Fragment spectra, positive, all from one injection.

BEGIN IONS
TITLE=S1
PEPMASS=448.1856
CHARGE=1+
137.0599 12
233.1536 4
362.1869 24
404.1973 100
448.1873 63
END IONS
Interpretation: Unknown. Observed at 2.8 min.

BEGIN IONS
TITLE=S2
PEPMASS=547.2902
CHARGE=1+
83.0493 38 C5H7O+
85.0285 15 C4H5O2+
93.0700 12 C7H9+
97.0285 17 C5H5O2+
107.0857 15 C8H11+
119.0849 6 C9H11+
127.0389 12 C6H7O3+
135.0804 100 C9H11O+
137.0960 18 C9H13O+
145.1013 6 C11H13+
149.0962 50 C10H13O+
159.1173 17 C12H15+
161.0963 30 C11H13O+
171.1161 10 C13H15+
175.1115 19 C12H15O+
177.1281 11 C12H17O+
181.0862 10 C10H13O3+
189.1274 7 C13H17O+
203.1428 17 C14H19O+
219.1385 18 C14H19O2+
223.1488 10 C17H19+
237.1484 13 C14H21O3+
307.2054 12 C22H27O+
325.2178 23 C22H29O2+
349.2168 15 C24H29O2+ loss of C6H14O7
367.2273 21 C24H31O3+ loss of C6H12O6
385.2373 71 C24H33O4+ loss of C6H10O5
481.2584 31 C29H37O6+ loss of CH6O3
END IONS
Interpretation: Ion formula C30H43O9+; adduct and structure open. Observed at 2.9 min.

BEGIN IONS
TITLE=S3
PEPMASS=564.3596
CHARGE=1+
87.0441 10 C4H7O2+
89.0598 100 C4H9O2+ from *CCOCCO
133.0859 71 C6H13O3+ from *CCOCCOCCO
177.1123 21 C8H17O4+ from *CCOCCOCCOCCO
547.3326 8 C24H51O13+ loss of NH3
END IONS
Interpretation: Neutral formula C24H50O13 ([M+NH4]+); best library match dodecaethylene glycol, SMILES OCCOCCOCCOCCOCCOCCOCCOCCOCCOCCOCCOCCO. (Organooxygen compounds). Observed at 2.4 min.

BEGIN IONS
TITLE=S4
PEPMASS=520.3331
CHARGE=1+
87.0443 9 C4H7O2+
89.0598 100 C4H9O2+ from *CCOCCO
131.0703 5 C6H11O3+
133.0860 80 C6H13O3+ from *CCOCCOCCO
177.1124 25 C8H17O4+ from *CCOCCOCCOCCO
503.3061 12 C22H47O12+ loss of NH3
END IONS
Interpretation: [M+NH4]+ of undecaethylene glycol (C22H46O12); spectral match. OCCOCCOCCOCCOCCOCCOCCOCCOCCOCCOCCO. Class: Organic oxygen compounds > Organooxygen compounds. Observed at 2.3 min.

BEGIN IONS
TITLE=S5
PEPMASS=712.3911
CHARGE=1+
83.0492 14 C5H7O+
135.0803 13 C9H11O+
145.1013 8 C11H13+
149.0961 9 C10H13O+
161.0961 11 C11H13O+
163.1116 8 C11H15O+
189.1268 7 C13H17O+
235.1324 4 C14H19O3+
279.1742 7 C20H23O+
323.2000 13 C22H27O2+
341.2103 14 C22H29O3+
365.2103 4 C24H29O3+
383.2220 12 C24H31O4+
401.2323 100 C24H33O5+
419.2556 5
437.2702 8
479.2788 14
497.2907 47
515.3007 10 C30H43O7+ loss of C6H15NO6
END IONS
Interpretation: Likely formula C36H54O13 ([M+NH4]+, ion C36H58NO13+). Observed at 2.8 min.

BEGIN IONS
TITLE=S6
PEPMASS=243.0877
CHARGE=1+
172.0869 17 C10H10N3+ loss of C2HNO2
174.1024 1
190.0972 1
198.0660 3 C11H8N3O+ loss of CH3NO
200.0818 3 C11H10N3O+ loss of HNCO
216.0769 14 C11H10N3O2+ loss of HCN
218.0921 1
243.0876 100 precursor
END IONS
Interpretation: [M+H]+ of lumichrome (C12H10N4O2); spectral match. Cc1cc2nc3nc(O)nc(O)c3nc2cc1C. Observed at 2.7 min.

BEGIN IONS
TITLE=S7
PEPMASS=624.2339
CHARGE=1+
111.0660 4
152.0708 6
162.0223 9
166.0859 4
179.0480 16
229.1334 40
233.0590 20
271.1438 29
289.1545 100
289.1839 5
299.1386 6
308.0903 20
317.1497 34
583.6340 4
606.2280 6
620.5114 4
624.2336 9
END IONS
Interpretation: Unknown. Observed at 2.5 min.

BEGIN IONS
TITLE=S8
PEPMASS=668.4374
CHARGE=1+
83.0493 15 C5H7O+
83.0857 23 C6H11+
85.0284 7 C4H5O2+
95.0857 7 C7H11+
99.0804 11 C6H11O+
107.0855 7 C8H11+
109.1012 18 C8H13+
121.1012 9 C9H13+
135.1167 9 C10H15+
137.0960 10 C9H13O+
151.1116 12 C10H15O+
159.1171 8 C12H15+
161.0956 7 C11H13O+
161.1326 8 C12H17+
173.1326 21 C13H17+
175.1486 7 C13H19+
179.1430 18 C12H19O+
201.1272 7 C14H17O+
219.1382 21 C14H19O2+
237.1451 18
255.1748 9 C18H23O+
269.1901 8 C19H25O+
311.2353 7
325.2523 9 C23H33O+
335.2370 27 C24H31O+
353.2478 100 C24H33O2+
371.2583 61 C24H35O3+
389.2687 67 C24H37O4+
END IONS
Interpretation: Likely formula C36H58O10 ([M+NH4]+, ion C36H62NO10+). Likely class: Steroids and steroid derivatives. Observed at 3.0 min.

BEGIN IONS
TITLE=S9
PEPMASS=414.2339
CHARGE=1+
85.0285 100 C4H5O2+
91.0390 6 C3H7O3+
97.0285 59 C5H5O2+
99.0441 5 C5H7O2+
109.0284 11 C6H5O2+
115.0390 34 C5H7O3+
127.0390 46 C6H7O3+
133.0495 34 C5H9O4+
145.0495 74 C6H9O4+
163.0602 16 C6H11O5+
223.0604 6 C11H11O5+ loss of C6H25NO5
241.0707 8
259.0812 8
END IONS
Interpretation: Likely formula C17H32O10 ([M+NH4]+, ion C17H36NO10+). Likely class: Fatty Acyls. Observed at 2.5 min.
Ranked candidates for C17H32O10 [M+NH4]+: hexyl 6-O-pentopyranosylhexopyranoside, CCCCCCOC1OC(COC2OCC(O)C(O)C2O)C(O)C(O)C1O, p=0.42; 1-Hexanol arabinosylglucoside, CCCCCCOC1OC(COC2OC(CO)C(O)C2O)C(O)C(O)C1O, p=0.09; other, p=0.49

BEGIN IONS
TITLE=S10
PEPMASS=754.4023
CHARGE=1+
95.0491 41 C6H7O+
97.0648 24 C6H9O+
105.0701 8 C8H9+
107.0854 17 C8H11+
109.1011 13 C8H13+
111.0805 19 C7H11O+
123.0806 15 C8H11O+
135.0806 16 C9H11O+
135.1169 11 C10H15+
137.0960 8 C9H13O+
139.0754 8 C8H11O2+
145.1009 13 C11H13+
159.1169 25 C12H15+
161.0963 19 C11H13O+
163.1119 12 C11H15O+
165.0908 12 C10H13O2+
171.1171 8 C13H15+
187.1118 26 C13H15O+
215.1064 13 C14H15O2+
229.1588 13 C16H21O+
231.1018 10 C14H15O3+
257.1540 12 C17H21O2+
341.2110 8 C22H29O3+
443.2589 9
461.2686 34
479.2790 63
497.2902 100 C30H41O6+
515.3005 12 C30H43O7+
END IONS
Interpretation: Likely formula C38H56O14 ([M+NH4]+, ion C38H60NO14+). Observed at 2.9 min.
Ranked candidates for C38H56O14 [M+NH4]+: CC(=O)OC(C)(C)C=CC(=O)C(C)(O)C1C(O)CC2(C)C3C(O)C=C4C(CC(OC5OC(CO)C(O)C(O)C5O)C(=O)C4(C)C)C3(C)C(=O)CC12C (in silico), p=0.07; CC(=O)OC(C)(C)C=CC(=O)C(C)(O)C1C(O)CC2(C)C3CC=C4C(CC(OC5OC(CO)C(O)C(O)C5O)C(=O)C4(C)C)C3(CO)C(=O)CC12C, p=0.03; other, p=0.90

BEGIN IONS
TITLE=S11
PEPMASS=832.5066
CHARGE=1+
127.1119 14 C8H15O+
135.1167 5 C10H15+
159.1169 4 C12H15+
173.1328 6 C13H17+
175.1481 12 C13H19+
189.1637 5 C14H21+
203.1796 4 C15H23+
269.1902 5 C19H25O+
419.3290 8
437.3416 31 C30H45O2+
455.3518 100 C30H47O3+
473.3614 16 C30H49O4+
END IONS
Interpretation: Likely formula C42H70O15 ([M+NH4]+, ion C42H74NO15+). Likely class: Steroids and steroid derivatives. Observed at 2.8 min.

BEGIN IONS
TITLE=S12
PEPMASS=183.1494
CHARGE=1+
85.0648 8 C5H9O+ loss of C5H10N2
100.0757 17 C5H10NO+ loss of C5H9N
113.9637 10
156.1384 100 C9H18NO+ loss of HCN
183.1489 15 precursor
END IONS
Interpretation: Likely formula C10H18N2O ([M+H]+, ion C10H19N2O+). Observed at 2.9 min.

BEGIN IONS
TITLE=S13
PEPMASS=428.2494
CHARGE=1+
81.0338 4 C5H5O+
85.0285 100 C4H5O2+
89.0601 4 C4H9O2+
97.0285 55 C5H5O2+
109.0285 5 C6H5O2+
115.0389 32 C5H7O3+
127.0390 48 C6H7O3+
133.0496 41 C5H9O4+
145.0497 75 C6H9O4+
145.1228 4 C8H17O2+
150.0765 5 C5H12NO4+
163.0600 15 C6H11O5+
241.0724 4
259.0810 6
END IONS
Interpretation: Likely formula C18H34O10 ([M+NH4]+, ion C18H38NO10+). Likely class: Fatty Acyls. Observed at 2.8 min.

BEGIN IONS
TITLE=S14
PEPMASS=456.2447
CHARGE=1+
83.0855 5 C6H11+
85.0286 57 C4H5O2+
97.0285 54 C5H5O2+
99.0437 5 C5H7O2+
109.1012 100 C8H13+
115.0390 30 C5H7O3+
127.0391 34 C6H7O3+
127.1119 22 C8H15O+
133.0493 26 C5H9O4+
145.0497 37 C6H9O4+
145.1227 27 C8H17O2+
163.0602 5 C6H11O5+
END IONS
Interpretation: Likely formula C19H34O11 ([M+NH4]+, ion C19H38NO11+). Likely class: Fatty Acyls. Observed at 2.6 min.

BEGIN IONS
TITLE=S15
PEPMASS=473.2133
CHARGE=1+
81.0337 5 C5H5O+
85.0286 24 C4H5O2+
97.0285 18 C5H5O2+
115.0390 12 C5H7O3+
127.0391 9 C6H7O3+
133.0498 6 C5H9O4+
144.0809 73 C10H10N+
145.0495 9 C6H9O4+
158.0967 19 C11H12N+
160.0762 9 C10H10NO+
162.0915 82 C10H12NO+
168.0809 4 C12H10N+
174.0917 10 C11H12NO+
186.0914 60 C12H12NO+
204.1021 100 C12H14NO2+
228.1033 5
240.1021 9 C15H14NO2+
258.1125 19 C15H16NO3+
270.1134 8
276.1232 25 C15H18NO4+ loss of C6H15NO6
288.1229 22
294.1344 9 C15H20NO5+ loss of C6H13NO5
306.1334 32 C16H20NO5+ loss of C5H13NO5
324.1444 4 C16H22NO6+ loss of C5H11NO4
420.1649 8 C21H26NO8+ loss of 2 H2O + NH3
438.1761 11 C21H28NO9+ loss of H2O + NH3
END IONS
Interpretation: Likely formula C21H29NO10 ([M+NH4]+, ion C21H33N2O10+). Observed at 2.3 min.

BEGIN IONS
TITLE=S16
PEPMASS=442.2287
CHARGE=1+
85.0285 18 C4H5O2+
87.0079 7 C3H3O3+
97.0285 6 C5H5O2+
101.0961 52 C6H13O+
105.0180 8 C3H5O4+
109.0285 5 C6H5O2+
127.0389 14 C6H7O3+
145.0499 6 C6H9O4+
159.1382 15 C9H19O2+
177.1486 100 C9H21O3+
END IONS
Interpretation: Likely formula C18H32O11 ([M+NH4]+, ion C18H36NO11+). Observed at 2.8 min.

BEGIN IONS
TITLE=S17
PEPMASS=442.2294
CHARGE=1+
85.0286 53 C4H5O2+
87.0440 5 C4H7O2+
95.0856 28 C7H11+
97.0285 55 C5H5O2+
107.0492 35 C7H7O+
109.0283 5 C6H5O2+
115.0391 34 C5H7O3+
127.0390 26 C6H7O3+
131.1068 100 C7H15O2+
133.0498 36 C5H9O4+
145.0497 35 C6H9O4+
223.0607 6 C11H11O5+
227.1271 9 C12H19O4+
241.0700 9 C11H13O6+
245.1385 19 C12H21O5+ loss of C6H15NO6
259.0811 7
END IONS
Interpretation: Likely formula C18H32O11 ([M+NH4]+, ion C18H36NO11+). Observed at 2.3 min.

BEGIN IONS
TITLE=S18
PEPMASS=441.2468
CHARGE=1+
201.0370 10 C6H10NaO6+
203.0525 10 C6H12NaO6+
261.1826 6 C15H26NaO2+ loss of C6H12O6
263.1980 15 C15H28NaO2+ loss of C6H10O6
279.1572 1 C14H24NaO4+ loss of C7H14O4
441.2464 100 precursor
END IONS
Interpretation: Likely formula C21H38O8 ([M+Na]+, ion C21H38NaO8+). Observed at 2.8 min.

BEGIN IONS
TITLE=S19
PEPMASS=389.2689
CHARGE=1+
83.0493 100 C5H7O+
93.0700 8 C7H9+
95.0856 9 C7H11+
107.0856 16 C8H11+
119.0857 11 C9H11+
121.1013 9 C9H13+
135.0804 15 C9H11O+
135.1168 12 C10H15+
137.0960 14 C9H13O+
149.0966 6 C10H13O+
159.1168 18 C12H15+
161.0962 40 C11H13O+
161.1326 17 C12H17+
173.1321 9 C13H17+
175.1119 12 C12H15O+
177.1273 21 C12H17O+
179.1076 8 C11H15O2+
179.1430 48 C12H19O+
189.1643 6 C14H21+
199.1480 6 C15H19+ loss of C9H18O4
201.1272 10 C14H17O+ loss of C10H20O3
217.1593 8 C15H21O+ loss of C9H16O3
219.1382 59 C14H19O2+ loss of C10H18O2
237.1483 47 C14H21O3+ loss of C10H16O
335.2352 7
353.2483 11 C24H33O2+ loss of 2 H2O
371.2583 18 C24H35O3+ loss of H2O
389.2675 15 precursor
END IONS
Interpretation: Ion formula C24H37O4+; adduct and structure open. Observed at 3.0 min.

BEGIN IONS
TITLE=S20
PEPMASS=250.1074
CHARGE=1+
84.0809 18 C5H10N+ loss of C8H6O4
121.0284 100 C7H5O2+ loss of C6H11NO2
130.0863 60 C6H12NO2+ loss of C7H4O2
END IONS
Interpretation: Likely formula C13H15NO4 ([M+H]+, ion C13H16NO4+). Observed at 2.5 min.
Ranked candidates for C13H15NO4 [M+H]+: 1-(4-hydroxybenzoyl)piperidine-2-carboxylic acid, O=C(O)C1CCCCN1C(=O)c1ccc(O)cc1, p=0.12; 1-(4-hydroxybenzoyl)-2-methylpyrrolidine-2-carboxylic acid, CC1(C(=O)O)CCCN1C(=O)c1ccc(O)cc1, p=0.05; other, p=0.83

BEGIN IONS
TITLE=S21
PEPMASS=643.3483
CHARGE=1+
93.0700 24 C7H9+
95.0492 100 C6H7O+
97.0284 40
97.0650 87 C6H9O+
105.0697 24 C8H9+
107.0858 33 C8H11+
109.1011 28 C8H13+
111.0805 86 C7H11O+
119.0855 30 C9H11+
123.0806 43 C8H11O+
135.0805 73 C9H11O+
137.0959 28 C9H13O+
139.0754 25 C8H11O2+
149.0959 37 C10H13O+
157.1013 27 C12H13+
159.1171 39 C12H15+
161.0962 71 C11H13O+
163.1117 22 C11H15O+
165.0908 23 C10H13O2+
171.1167 38 C13H15+
175.1115 38 C12H15O+
177.1274 28 C12H17O+
187.1114 24 C13H15O+
189.1272 27 C13H17O+
325.2160 28
463.2841 21 C30H39O4+ loss of C6H12O6
559.3050 21
625.3374 74 C36H49O9+ loss of H2O
END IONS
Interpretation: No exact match. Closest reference: 3-Epi-Isocucurbitacin D, CC(C)(O)C=CC(=O)C(C)(O)C1C(O)CC2(C)C3CC=C4C(CC(=O)C(O)C4(C)C)C3(C)C(=O)CC12C ([M+H-2H2O]+ 481.2949), shifted by +162.0528 (+C6H10O5). (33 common, 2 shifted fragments) Ion formula C36H51O10+. The link is tentative. Observed at 2.9 min.

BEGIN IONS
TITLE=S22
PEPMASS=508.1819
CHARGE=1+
106.0286 5 C6H4NO+
107.0491 30 C7H7O+
124.0394 41 C6H6NO2+
250.0716 4 C12H12NO5+
268.0815 100 C12H14NO6+
374.1235 17 C19H20NO7+ loss of C5H10O4
END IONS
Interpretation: Ion formula probably C24H30NO11+. Likely class: Organooxygen compounds. Observed at 2.4 min.

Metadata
Organism or sample type: Cucumis melo
Instrument: Q Exactive
Preparation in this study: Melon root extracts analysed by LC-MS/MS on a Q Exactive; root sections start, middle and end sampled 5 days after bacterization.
Time: 5 days
Material: root, start section
Title: bacterized roots
